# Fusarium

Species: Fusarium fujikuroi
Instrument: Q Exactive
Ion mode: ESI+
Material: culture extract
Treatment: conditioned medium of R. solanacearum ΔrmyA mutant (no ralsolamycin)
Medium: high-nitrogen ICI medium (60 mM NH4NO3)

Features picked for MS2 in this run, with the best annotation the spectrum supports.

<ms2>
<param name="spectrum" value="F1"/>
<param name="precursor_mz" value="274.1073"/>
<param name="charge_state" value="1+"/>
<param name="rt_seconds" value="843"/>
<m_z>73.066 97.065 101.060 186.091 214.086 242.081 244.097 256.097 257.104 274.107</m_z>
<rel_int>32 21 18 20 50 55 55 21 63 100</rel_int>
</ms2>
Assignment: Ion formula C15H16NO4+; adduct and structure open. Confidence 0.99.
Peaks: m/z 274.107 C15H16NO4+ precursor; m/z 257.104 C15H15NO3+•; m/z 256.097 C15H14NO3+; m/z 244.097 C14H14NO3+; m/z 242.081 C14H12NO3+; m/z 214.086 C13H12NO2+; m/z 186.091 C12H12NO+; m/z 101.060 C5H9O2+; m/z 97.065 C6H9O+; m/z 73.066 C4H9O+

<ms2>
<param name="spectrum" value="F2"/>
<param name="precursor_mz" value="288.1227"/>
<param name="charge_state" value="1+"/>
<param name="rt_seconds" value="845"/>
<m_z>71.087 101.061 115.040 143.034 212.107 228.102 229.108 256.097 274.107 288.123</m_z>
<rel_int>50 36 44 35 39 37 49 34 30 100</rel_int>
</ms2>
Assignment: Ion formula C16H18NO4+; adduct and structure open. Confidence 0.98.
Peaks: m/z 288.123 C16H18NO4+ precursor; m/z 274.107 C15H16NO4+; m/z 256.097 C15H14NO3+; m/z 228.102 C14H14NO2+; m/z 212.107 C14H14NO+; m/z 143.034 C6H7O4+; m/z 115.040 C5H7O3+; m/z 101.061 C5H9O2+; m/z 71.087 C5H11+
Ranked candidates: COC(=O)C1ON=C(c2c(C)cc(C)cc2C)C1C(=O)OC as [M+H-H2O]+ 0.04; COC(=O)C12CC(C)=CC(Cc3nc(OC)ccc31)C2=O as [M+H]+ 0.04; COC1C=CC2=CC(=O)N3CCC4=C(CC(=O)OC4)C23C1 as [M+H]+ 0.03; something else 0.89

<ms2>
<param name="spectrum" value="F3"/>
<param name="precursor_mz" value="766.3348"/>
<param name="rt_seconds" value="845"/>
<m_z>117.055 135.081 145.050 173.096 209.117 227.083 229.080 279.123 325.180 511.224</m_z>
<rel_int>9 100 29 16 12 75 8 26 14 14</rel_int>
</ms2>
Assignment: Not annotated.

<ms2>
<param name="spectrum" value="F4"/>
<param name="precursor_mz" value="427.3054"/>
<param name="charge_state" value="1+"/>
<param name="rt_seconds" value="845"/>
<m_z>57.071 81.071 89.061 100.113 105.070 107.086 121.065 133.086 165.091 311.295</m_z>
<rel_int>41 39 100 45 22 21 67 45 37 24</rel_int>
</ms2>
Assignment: C24H43O6+; most likely C24H42O6 as [M+H]+. No structure assigned. Confidence 0.92.
Peaks: m/z 311.295 C20H39O2+; m/z 165.091 C10H13O2+; m/z 121.065 C8H9O+; m/z 107.086 C8H11+; m/z 105.070 C8H9+; m/z 81.071 C6H9+; m/z 57.071 C4H9+
Ranked candidates for C24H42O6 [M+H]+: CC(C)(C)CC(C)(C)c1ccc(OCCOCCOCCOCCOCCO)cc1 0.43; something else 0.57

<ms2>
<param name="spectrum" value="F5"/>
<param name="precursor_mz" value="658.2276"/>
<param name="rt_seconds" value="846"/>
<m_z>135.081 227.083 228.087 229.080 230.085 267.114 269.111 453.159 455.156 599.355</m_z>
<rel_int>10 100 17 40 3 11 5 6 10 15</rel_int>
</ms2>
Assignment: Unassigned.

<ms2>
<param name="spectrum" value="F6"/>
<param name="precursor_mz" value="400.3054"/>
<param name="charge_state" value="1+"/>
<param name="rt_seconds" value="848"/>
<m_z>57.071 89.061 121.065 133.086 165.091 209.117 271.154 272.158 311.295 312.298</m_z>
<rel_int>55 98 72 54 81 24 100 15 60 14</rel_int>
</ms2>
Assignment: Ion formula C22H42NO5+; adduct and structure open. Confidence 1.00.
Peaks: m/z 311.295 C20H39O2+; m/z 271.154 C14H23O5+; m/z 209.117 C12H17O3+; m/z 165.091 C10H13O2+; m/z 121.065 C8H9O+; m/z 57.071 C4H9+

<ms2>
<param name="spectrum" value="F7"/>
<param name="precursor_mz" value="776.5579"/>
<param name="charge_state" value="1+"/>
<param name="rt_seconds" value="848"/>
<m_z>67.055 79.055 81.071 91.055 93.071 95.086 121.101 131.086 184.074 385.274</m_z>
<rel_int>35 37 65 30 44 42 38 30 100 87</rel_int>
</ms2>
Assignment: Ion formula C45H79NO7P+; adduct and structure open. Likely class: Glycerophospholipids. Confidence 1.00.
Peaks: m/z 184.074 C5H15NO4P+; m/z 131.086 C10H11+; m/z 121.101 C9H13+; m/z 95.086 C7H11+; m/z 93.071 C7H9+; m/z 91.055 C7H7+; m/z 81.071 C6H9+; m/z 79.055 C6H7+; m/z 67.055 C5H7+

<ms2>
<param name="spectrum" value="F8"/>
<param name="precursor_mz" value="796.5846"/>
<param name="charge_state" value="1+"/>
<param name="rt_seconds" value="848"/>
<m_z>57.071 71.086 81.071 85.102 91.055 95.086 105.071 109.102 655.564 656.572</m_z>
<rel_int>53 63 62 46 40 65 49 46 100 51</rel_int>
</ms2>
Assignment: PE 40:4, C45H82NO8P, [M+H]+; phosphatidylethanolamine by its class-specific fragments.
Peaks: m/z 109.102 C8H13+; m/z 105.071 C8H9+; m/z 95.086 C7H11+; m/z 91.055 C7H7+; m/z 85.102 C6H13+; m/z 81.071 C6H9+; m/z 71.086 C5H11+; m/z 57.071 C4H9+

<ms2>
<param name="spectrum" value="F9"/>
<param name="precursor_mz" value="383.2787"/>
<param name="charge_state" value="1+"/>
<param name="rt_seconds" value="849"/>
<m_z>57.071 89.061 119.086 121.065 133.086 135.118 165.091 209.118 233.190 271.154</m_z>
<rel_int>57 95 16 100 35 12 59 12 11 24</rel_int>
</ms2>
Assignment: C22H39O5+; most likely C22H38O5 as [M+H]+. No structure assigned. Confidence 0.94.
Peaks: m/z 271.154 C14H23O5+; m/z 233.190 C16H25O+; m/z 209.118 C12H17O3+; m/z 165.091 C10H13O2+; m/z 135.118 C10H15+; m/z 121.065 C8H9O+; m/z 119.086 C9H11+; m/z 57.071 C4H9+

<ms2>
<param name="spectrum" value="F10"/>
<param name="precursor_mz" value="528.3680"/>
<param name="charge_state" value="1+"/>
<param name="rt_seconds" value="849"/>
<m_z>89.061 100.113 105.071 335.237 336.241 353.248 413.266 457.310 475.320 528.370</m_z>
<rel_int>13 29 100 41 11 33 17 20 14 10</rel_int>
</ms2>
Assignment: Ion formula C32H50NO5+; adduct and structure open. Likely class: Steroids and steroid derivatives. Confidence 0.99.
Peaks: m/z 528.370 C32H50NO5+ precursor; m/z 475.320 C32H43O3+; m/z 457.310 C32H41O2+; m/z 353.248 C24H33O2+; m/z 335.237 C24H31O+; m/z 105.071 C8H9+

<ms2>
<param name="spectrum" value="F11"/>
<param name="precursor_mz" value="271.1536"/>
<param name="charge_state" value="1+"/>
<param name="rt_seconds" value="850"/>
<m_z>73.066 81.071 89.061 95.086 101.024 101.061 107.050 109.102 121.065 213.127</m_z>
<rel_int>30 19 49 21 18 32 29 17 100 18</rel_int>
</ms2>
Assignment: C14H23O5+; most likely C14H22O5 as [M+H]+. No structure assigned. Confidence 0.93.
Peaks: m/z 121.065 C8H9O+; m/z 109.102 C8H13+; m/z 107.050 C7H7O+; m/z 101.061 C5H9O2+; m/z 101.024 C4H5O3+; m/z 95.086 C7H11+; m/z 89.061 C4H9O2+; m/z 81.071 C6H9+; m/z 73.066 C4H9O+

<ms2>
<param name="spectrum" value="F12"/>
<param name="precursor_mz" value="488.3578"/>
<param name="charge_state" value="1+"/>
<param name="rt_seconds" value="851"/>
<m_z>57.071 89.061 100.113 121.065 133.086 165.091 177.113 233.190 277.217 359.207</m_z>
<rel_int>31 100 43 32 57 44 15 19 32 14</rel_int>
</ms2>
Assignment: Ion formula C26H50NO7+; adduct and structure open. Likely class: Benzene and substituted derivatives. Confidence 0.99.
Peaks: m/z 359.207 C18H31O7+; m/z 233.190 C16H25O+; m/z 165.091 C10H13O2+; m/z 121.065 C8H9O+; m/z 57.071 C4H9+
